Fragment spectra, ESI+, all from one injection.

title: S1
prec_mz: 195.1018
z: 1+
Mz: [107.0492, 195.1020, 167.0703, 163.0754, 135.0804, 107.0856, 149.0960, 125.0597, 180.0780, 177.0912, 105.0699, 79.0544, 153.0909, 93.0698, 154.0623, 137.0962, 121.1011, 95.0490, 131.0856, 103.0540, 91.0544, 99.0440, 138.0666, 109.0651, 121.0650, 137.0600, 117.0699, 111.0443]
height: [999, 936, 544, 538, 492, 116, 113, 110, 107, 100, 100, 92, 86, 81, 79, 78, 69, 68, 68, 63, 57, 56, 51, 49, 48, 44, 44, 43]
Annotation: Ion formula C11H15O3+; adduct and structure open. It comes off at 2.3 min.
Peak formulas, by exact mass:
195.1020 = C11H15O3+ (precursor)
180.0780 = C10H12O3+•
177.0912 = C11H13O2+ (H2O lost)
167.0703 = C9H11O3+ (C2H4 lost)
163.0754 = C10H11O2+ (CH4O lost)
153.0909 = C9H13O2+ (C2H2O lost)
149.0960 = C10H13O+ (CH2O2 lost)
137.0962 = C9H13O+ (C2H2O2 lost)
137.0600 = C8H9O2+ (C3H6O lost)
135.0804 = C9H11O+ (C2H4O2 lost)
131.0856 = C10H11+ (CH2O2 + H2O lost)
125.0597 = C7H9O2+ (C4H6O lost)
121.1011 = C9H13+ (C2H2O3 lost)
121.0650 = C8H9O+ (C3H6O2 lost)
117.0699 = C9H9+ (C2H6O3 lost)
111.0443 = C6H7O2+ (C5H8O lost)
109.0651 = C7H9O+ (C4H6O2 lost)
107.0856 = C8H11+ (C3H4O3 lost)
107.0492 = C7H7O+ (C4H8O2 lost)
105.0699 = C8H9+ (C3H6O3 lost)
103.0540 = C8H7+ (C3H8O3 lost)
99.0440 = C5H7O2+ (C6H8O lost)
95.0490 = C6H7O+ (C5H8O2 lost)
93.0698 = C7H9+ (C4H6O3 lost)
91.0544 = C7H7+ (C4H8O3 lost)
79.0544 = C6H7+ (C5H8O3 lost)

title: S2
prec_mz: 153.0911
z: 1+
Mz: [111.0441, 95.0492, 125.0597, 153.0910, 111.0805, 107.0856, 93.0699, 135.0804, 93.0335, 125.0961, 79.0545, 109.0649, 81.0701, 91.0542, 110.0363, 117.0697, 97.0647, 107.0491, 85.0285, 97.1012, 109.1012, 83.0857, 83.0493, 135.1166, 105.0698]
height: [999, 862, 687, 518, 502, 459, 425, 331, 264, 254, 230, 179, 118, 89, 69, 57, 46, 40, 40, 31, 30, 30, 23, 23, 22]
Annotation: Ion formula C9H13O2+; adduct and structure open. It comes off at 2.3 min.
Peak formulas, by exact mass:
153.0910 = C9H13O2+ (precursor)
135.0804 = C9H11O+ (H2O lost)
125.0961 = C8H13O+ (CO lost)
125.0597 = C7H9O2+ (C2H4 lost)
117.0697 = C9H9+ (2 H2O lost)
111.0805 = C7H11O+ (C2H2O lost)
111.0441 = C6H7O2+ (C3H6 lost)
109.0649 = C7H9O+ (C2H4O lost)
107.0856 = C8H11+ (CH2O2 lost)
107.0491 = C7H7O+ (C2H6O lost)
97.0647 = C6H9O+ (C3H4O lost)
95.0492 = C6H7O+ (C3H6O lost)
93.0699 = C7H9+ (C2H4O2 lost)
93.0335 = C6H5O+ (C3H8O lost)
91.0542 = C7H7+ (C2H6O2 lost)
81.0701 = C6H9+ (C3H4O2 lost)
79.0545 = C6H7+ (C3H6O2 lost)

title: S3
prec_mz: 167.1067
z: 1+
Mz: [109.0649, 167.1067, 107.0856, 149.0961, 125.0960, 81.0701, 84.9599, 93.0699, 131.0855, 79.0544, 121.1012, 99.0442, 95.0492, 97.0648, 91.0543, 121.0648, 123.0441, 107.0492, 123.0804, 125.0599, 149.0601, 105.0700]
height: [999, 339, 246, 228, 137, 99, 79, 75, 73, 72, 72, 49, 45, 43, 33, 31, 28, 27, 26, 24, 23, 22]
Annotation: Ion formula C10H15O2+; adduct and structure open. It comes off at 2.3 min.
Peak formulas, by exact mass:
167.1067 = C10H15O2+ (precursor)
149.0961 = C10H13O+ (H2O lost)
131.0855 = C10H11+ (2 H2O lost)
125.0960 = C8H13O+ (C2H2O lost)
121.1012 = C9H13+ (CH2O2 lost)
109.0649 = C7H9O+ (C3H6O lost)
107.0856 = C8H11+ (C2H4O2 lost)
99.0442 = C5H7O2+ (C5H8 lost)
97.0648 = C6H9O+ (C4H6O lost)
95.0492 = C6H7O+ (C4H8O lost)
93.0699 = C7H9+ (C3H6O2 lost)
81.0701 = C6H9+ (C4H6O2 lost)
79.0544 = C6H7+ (C4H8O2 lost)

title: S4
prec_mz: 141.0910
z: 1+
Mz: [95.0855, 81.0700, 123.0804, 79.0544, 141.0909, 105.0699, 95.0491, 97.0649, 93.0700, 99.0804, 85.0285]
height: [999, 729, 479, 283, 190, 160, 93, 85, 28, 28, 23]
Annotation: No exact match. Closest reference: Terrein, CC=CC1=CC(=O)C(O)C1O ([M+H]+ 155.0703), shifted by -13.9793 (+H2 -O). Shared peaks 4, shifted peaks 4. Formula C8H12O2, [M+H]+. Likely change: a carbonyl reduced to CH2. It comes off at 2.3 min.
Peak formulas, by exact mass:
141.0909 = C8H13O2+ (precursor)
123.0804 = C8H11O+ (H2O lost)
105.0699 = C8H9+ (2 H2O lost)
97.0649 = C6H9O+ (C2H4O lost)
95.0855 = C7H11+ (CH2O2 lost)
95.0491 = C6H7O+ (C2H6O lost)
93.0700 = C7H9+ (CH4O2 lost)
81.0700 = C6H9+ (C2H4O2 lost)
79.0544 = C6H7+ (C2H6O2 lost)

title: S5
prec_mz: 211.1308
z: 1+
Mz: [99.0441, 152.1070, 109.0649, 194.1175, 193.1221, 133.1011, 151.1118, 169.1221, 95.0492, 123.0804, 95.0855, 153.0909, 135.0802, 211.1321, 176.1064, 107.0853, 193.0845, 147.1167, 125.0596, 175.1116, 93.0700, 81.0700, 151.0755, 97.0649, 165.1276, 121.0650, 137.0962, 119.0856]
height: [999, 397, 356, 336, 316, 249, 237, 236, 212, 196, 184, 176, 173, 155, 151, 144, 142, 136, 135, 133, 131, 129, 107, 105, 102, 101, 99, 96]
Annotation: Ion formula C12H19O3+; adduct and structure open. It comes off at 2.4 min.
Peak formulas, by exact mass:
211.1321 = C12H19O3+ (precursor)
193.1221 = C12H17O2+ (H2O lost)
175.1116 = C12H15O+ (2 H2O lost)
169.1221 = C10H17O2+ (C2H2O lost)
165.1276 = C11H17O+ (CH2O2 lost)
153.0909 = C9H13O2+ (C3H6O lost)
151.1118 = C10H15O+ (C2H4O2 lost)
151.0755 = C9H11O2+ (C3H8O lost)
147.1167 = C11H15+ (CH2O2 + H2O lost)
137.0962 = C9H13O+ (C3H6O2 lost)
135.0802 = C9H11O+ (C3H8O2 lost)
133.1011 = C10H13+ (C2H6O3 lost)
125.0596 = C7H9O2+ (C5H10O lost)
123.0804 = C8H11O+ (C4H8O2 lost)
121.0650 = C8H9O+ (C4H10O2 lost)
119.0856 = C9H11+ (C3H8O3 lost)
109.0649 = C7H9O+ (C5H10O2 lost)
107.0853 = C8H11+ (C4H8O3 lost)
99.0441 = C5H7O2+ (C7H12O lost)
97.0649 = C6H9O+ (C6H10O2 lost)
95.0855 = C7H11+ (C5H8O3 lost)
95.0492 = C6H7O+ (C6H12O2 lost)
93.0700 = C7H9+ (C5H10O3 lost)
81.0700 = C6H9+ (C6H10O3 lost)

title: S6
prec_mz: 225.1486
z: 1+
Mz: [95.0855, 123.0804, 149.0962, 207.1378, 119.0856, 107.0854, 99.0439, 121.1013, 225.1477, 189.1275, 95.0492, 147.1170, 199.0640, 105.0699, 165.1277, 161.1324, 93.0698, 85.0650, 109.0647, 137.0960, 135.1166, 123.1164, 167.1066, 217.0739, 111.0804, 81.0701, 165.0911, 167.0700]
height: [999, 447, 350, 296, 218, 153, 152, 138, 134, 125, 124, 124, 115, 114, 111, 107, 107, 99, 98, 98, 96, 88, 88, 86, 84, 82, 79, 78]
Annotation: Likely formula C13H20O3 ([M+H]+, ion C13H21O3+). It comes off at 2.4 min.
Peak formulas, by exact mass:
225.1477 = C13H21O3+ (precursor)
207.1378 = C13H19O2+ (H2O lost)
189.1275 = C13H17O+ (2 H2O lost)
167.1066 = C10H15O2+ (C3H6O lost)
167.0700 = C9H11O3+ (C4H10 lost)
165.1277 = C11H17O+ (C2H4O2 lost)
165.0911 = C10H13O2+ (C3H8O lost)
161.1324 = C12H17+ (CH2O2 + H2O lost)
149.0962 = C10H13O+ (C3H8O2 lost)
147.1170 = C11H15+ (C2H6O3 lost)
137.0960 = C9H13O+ (C4H8O2 lost)
135.1166 = C10H15+ (C3H6O3 lost)
123.1164 = C9H15+ (C4H6O3 lost)
123.0804 = C8H11O+ (C5H10O2 lost)
121.1013 = C9H13+ (C4H8O3 lost)
119.0856 = C9H11+ (C4H10O3 lost)
111.0804 = C7H11O+ (C6H10O2 lost)
109.0647 = C7H9O+ (C6H12O2 lost)
107.0854 = C8H11+ (C5H10O3 lost)
105.0699 = C8H9+ (C5H12O3 lost)
99.0439 = C5H7O2+ (C8H14O lost)
95.0855 = C7H11+ (C6H10O3 lost)
95.0492 = C6H7O+ (C7H14O2 lost)
93.0698 = C7H9+ (C6H12O3 lost)
85.0650 = C5H9O+ (C8H12O2 lost)
81.0701 = C6H9+ (C7H12O3 lost)

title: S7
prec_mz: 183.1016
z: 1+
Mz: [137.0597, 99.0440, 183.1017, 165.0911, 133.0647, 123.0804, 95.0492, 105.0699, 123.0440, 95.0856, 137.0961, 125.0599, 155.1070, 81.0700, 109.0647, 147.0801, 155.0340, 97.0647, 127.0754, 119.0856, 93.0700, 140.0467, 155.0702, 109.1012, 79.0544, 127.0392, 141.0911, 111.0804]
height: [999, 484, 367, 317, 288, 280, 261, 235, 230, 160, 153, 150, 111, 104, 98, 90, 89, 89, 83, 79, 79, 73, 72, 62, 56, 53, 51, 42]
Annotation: Ion formula C10H15O3+; adduct and structure open. It comes off at 2.4 min.
Peak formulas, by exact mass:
183.1017 = C10H15O3+ (precursor)
165.0911 = C10H13O2+ (H2O lost)
155.1070 = C9H15O2+ (CO lost)
155.0702 = C8H11O3+ (C2H4 lost)
147.0801 = C10H11O+ (2 H2O lost)
141.0911 = C8H13O2+ (C2H2O lost)
137.0961 = C9H13O+ (CH2O2 lost)
137.0597 = C8H9O2+ (C2H6O lost)
133.0647 = C9H9O+ (CH6O2 lost)
127.0754 = C7H11O2+ (C3H4O lost)
127.0392 = C6H7O3+ (C4H8 lost)
125.0599 = C7H9O2+ (C3H6O lost)
123.0804 = C8H11O+ (C2H4O2 lost)
123.0440 = C7H7O2+ (C3H8O lost)
119.0856 = C9H11+ (CH2O2 + H2O lost)
111.0804 = C7H11O+ (C3H4O2 lost)
109.1012 = C8H13+ (C2H2O3 lost)
109.0647 = C7H9O+ (C3H6O2 lost)
105.0699 = C8H9+ (C2H6O3 lost)
99.0440 = C5H7O2+ (C5H8O lost)
97.0647 = C6H9O+ (C4H6O2 lost)
95.0856 = C7H11+ (C3H4O3 lost)
95.0492 = C6H7O+ (C4H8O2 lost)
93.0700 = C7H9+ (C3H6O3 lost)
81.0700 = C6H9+ (C4H6O3 lost)
79.0544 = C6H7+ (C4H8O3 lost)

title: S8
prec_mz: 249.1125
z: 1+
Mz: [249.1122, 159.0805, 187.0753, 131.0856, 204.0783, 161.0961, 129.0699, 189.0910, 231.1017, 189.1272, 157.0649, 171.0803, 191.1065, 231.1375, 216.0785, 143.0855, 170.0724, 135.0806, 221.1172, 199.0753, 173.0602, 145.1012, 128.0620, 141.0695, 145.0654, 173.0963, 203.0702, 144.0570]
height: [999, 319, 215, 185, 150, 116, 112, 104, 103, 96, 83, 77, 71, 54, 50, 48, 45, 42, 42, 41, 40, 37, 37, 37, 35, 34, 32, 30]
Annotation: Ion formula C14H17O4+; adduct and structure open. It comes off at 2.4 min.
Peak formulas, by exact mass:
249.1122 = C14H17O4+ (precursor)
231.1017 = C14H15O3+ (H2O lost)
221.1172 = C13H17O3+ (CO lost)
216.0785 = C13H12O3+•
204.0783 = C12H12O3+•
203.0702 = C12H11O3+ (C2H6O lost)
199.0753 = C13H11O2+ (CH6O2 lost)
191.1065 = C12H15O2+ (C2H2O2 lost)
189.0910 = C12H13O2+ (C2H4O2 lost)
187.0753 = C12H11O2+ (C2H6O2 lost)
173.0963 = C12H13O+ (C2H4O3 lost)
173.0602 = C11H9O2+ (C3H8O2 lost)
171.0803 = C12H11O+ (C2H6O3 lost)
170.0724 = C12H10O+•
161.0961 = C11H13O+ (C3H4O3 lost)
159.0805 = C11H11O+ (C3H6O3 lost)
157.0649 = C11H9O+ (C3H8O3 lost)
145.1012 = C11H13+ (C3H4O4 lost)
145.0654 = C10H9O+ (C4H8O3 lost)
143.0855 = C11H11+ (C3H6O4 lost)
141.0695 = C11H9+ (C3H8O4 lost)
135.0806 = C9H11O+ (C5H6O3 lost)
131.0856 = C10H11+ (C4H6O4 lost)
129.0699 = C10H9+ (C4H8O4 lost)
128.0620 = C10H8+•

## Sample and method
Study organism: Homo sapiens
MS platform: Q Exactive
Preparation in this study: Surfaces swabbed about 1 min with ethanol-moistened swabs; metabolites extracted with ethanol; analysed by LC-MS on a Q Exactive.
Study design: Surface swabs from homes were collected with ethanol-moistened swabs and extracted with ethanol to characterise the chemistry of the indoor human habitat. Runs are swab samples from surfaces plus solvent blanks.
Setting: house
Extract: ethanol
Material: surface swab
Study: Homechem LCMS data
Tags: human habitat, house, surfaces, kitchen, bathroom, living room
